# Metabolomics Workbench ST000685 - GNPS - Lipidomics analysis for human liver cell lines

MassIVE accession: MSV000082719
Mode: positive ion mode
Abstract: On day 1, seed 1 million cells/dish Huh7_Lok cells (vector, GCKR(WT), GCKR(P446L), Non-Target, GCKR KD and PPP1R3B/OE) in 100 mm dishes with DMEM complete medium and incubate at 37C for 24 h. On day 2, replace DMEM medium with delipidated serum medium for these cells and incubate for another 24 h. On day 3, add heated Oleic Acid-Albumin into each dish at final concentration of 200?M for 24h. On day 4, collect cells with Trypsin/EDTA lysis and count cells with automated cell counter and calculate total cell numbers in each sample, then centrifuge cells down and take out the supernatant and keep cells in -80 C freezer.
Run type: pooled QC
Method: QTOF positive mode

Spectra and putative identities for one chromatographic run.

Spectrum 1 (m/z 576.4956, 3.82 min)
high (over 30%)	279.2313 [C18H31O2+], 559.4715 [C36H63O4+ (NH3 lost)]
mid (5 to 30%)	523.4500 [C36H59O2+ (2 H2O + NH3 lost)], 541.4598 [C36H61O3+ (H2O + NH3 lost)]
low (up to 5%)	137.1321, 173.1314, 296.2279, 305.2483, 319.2643, 375.3259, 417.3727, 447.3468 [C28H47O4+ (C8H19N lost)], 461.3657, 558.4537
Best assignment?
Ion C36H66NO4+, likely [M+NH4]+ of C36H62O4; structure open. Confidence 0.96.

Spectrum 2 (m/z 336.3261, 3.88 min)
high (over 30%)	319.2980 [C22H39O+ (NH3 lost)], 336.3251 [precursor]
mid (5 to 30%)	81.0695 [C6H9+], 301.2874 [C22H37+ (H2O + NH3 lost)]
low (up to 5%)	55.0558, 57.0707, 67.0537 [C5H7+], 69.0704 [C5H9+], 79.0529, 83.0854 [C6H11+], 91.0587, 93.0711, 95.0853 [C7H11+], 105.0699, 109.0998, 111.0838, 114.0912, 119.0837, 121.1006 [C9H13+], 123.1149, 133.0995, 135.1174 [C10H15+], 137.1325 [C10H17+ (C12H25NO lost)], 147.1157 [C11H15+ (C11H27NO lost)], 149.1317 [C11H17+ (C11H25NO lost)], 151.1126, 151.1481 [C11H19+ (C11H23NO lost)], 156.1411, 161.1318, 175.1463, 189.1610, 212.2025, 219.2094, 235.2443, 238.2127, 266.2441
Best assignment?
Composition C22H42NO+; not identified further. Confidence 0.99.

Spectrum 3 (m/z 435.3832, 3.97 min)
high (over 30%)	417.3723 [C28H49O2+ (H2O lost)], 435.3812 [precursor]
low (up to 5%)	57.0734, 83.0851, 88.1117, 95.0872, 107.0858, 109.0997, 119.0836, 121.0610, 121.0996, 123.1159, 135.1164, 139.1093, 149.1325, 151.1494, 155.1389, 177.1291, 177.1601, 184.0731, 185.1310, 191.1768, 263.2364, 301.1400, 305.2477, 307.2915, 319.2637, 371.3642, 375.1619, 375.2527, 375.3218, 389.3734, 391.3154, 399.3585, 400.3341, 418.3615
Which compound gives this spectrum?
Composition C28H51O3+; not identified further. Confidence 0.93.
Ranked candidates for C28H50O3 [M+H]+: CC(=CCCC(C)CCCC(C)CCC1=CCC(C)C(C)C1O)CCCC(C)C(=O)O 15%; CC(=CCCC(C)C(=O)O)CCCC(C)CCCC(C)CCC1=CC(O)C(C)C(C)C1 10%; CCCCCC=CCC=CCCCCCCCC(O)CC1OC(=O)C1CCCCCC 10%; not listed 65%

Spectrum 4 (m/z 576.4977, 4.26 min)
high (over 30%)	279.2314 [C18H31O2+], 559.4727 [C36H63O4+ (NH3 lost)], 576.4971 [precursor]
mid (5 to 30%)	447.3495, 523.4496 [C36H59O2+ (2 H2O + NH3 lost)], 541.4622 [C36H61O3+ (H2O + NH3 lost)]
low (up to 5%)	81.0695, 123.1160, 137.1324 [C10H17+], 209.1525, 291.2277, 293.2462, 305.2466, 375.3242, 417.3659, 425.3431
What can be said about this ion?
Ion C36H66NO4+, likely [M+NH4]+ of C36H62O4; structure open. Confidence 0.97.

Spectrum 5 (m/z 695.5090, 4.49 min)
high (over 30%)	695.5096 [precursor]
mid (5 to 30%)	512.4429, 636.4352 [C34H64NNaO6P+ (C3H9N lost)]
low (up to 5%)	146.9803, 472.4493, 580.5362, 693.2717
Best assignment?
Lipid SM 32:2;O2 (C37H73N2O6P, [M+Na]+); chains and positions are not fixed. Confidence 0.95.

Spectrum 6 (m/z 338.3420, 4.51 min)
high (over 30%)	321.3153 [C22H41O+ (NH3 lost)], 338.3422 [precursor]
mid (5 to 30%)	69.0706 [C5H9+], 83.0861 [C6H11+], 135.1162 [C10H15+], 303.3047 [C22H39+ (H2O + NH3 lost)]
low (up to 5%)	55.0560, 57.0718, 71.0860 [C5H11+], 81.0707 [C6H9+], 95.0856 [C7H11+], 97.1010 [C7H13+], 100.0750 [C5H10NO+], 109.1010 [C8H13+], 111.0802 [C7H11O+], 111.1169 [C8H15+], 114.0916 [C6H12NO+], 121.1011 [C9H13+], 123.1162 [C9H15+], 125.0947, 128.1063 [C7H14NO+], 139.1110 [C9H15O+ (C13H29N lost)], 142.1219 [C8H16NO+ (C14H28 lost)], 149.1317 [C11H17+ (C11H27NO lost)], 153.1268, 156.1380 [C9H18NO+ (C13H26 lost)], 163.1469 [C12H19+ (C10H25NO lost)], 170.1529 [C10H20NO+ (C12H24 lost)], 177.1626 [C13H21+ (C9H23NO lost)], 198.1853 [C12H24NO+ (C10H20 lost)], 212.2002 [C13H26NO+ (C9H18 lost)], 226.2157 [C14H28NO+ (C8H16 lost)], 240.2315 [C15H30NO+ (C7H14 lost)], 254.2475 [C16H32NO+ (C6H12 lost)], 268.2636, 282.2790
What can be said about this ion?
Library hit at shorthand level: FA 22:1 amide | C22H43NO | [M+H]+. Double-bond position and branching are not determined.

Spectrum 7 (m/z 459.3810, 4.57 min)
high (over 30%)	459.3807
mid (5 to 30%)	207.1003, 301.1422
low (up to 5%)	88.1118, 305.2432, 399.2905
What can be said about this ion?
Unknown.

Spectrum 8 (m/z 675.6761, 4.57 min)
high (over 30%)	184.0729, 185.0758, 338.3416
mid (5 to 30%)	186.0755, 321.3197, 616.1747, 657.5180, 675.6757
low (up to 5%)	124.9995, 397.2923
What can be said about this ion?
Not annotated.
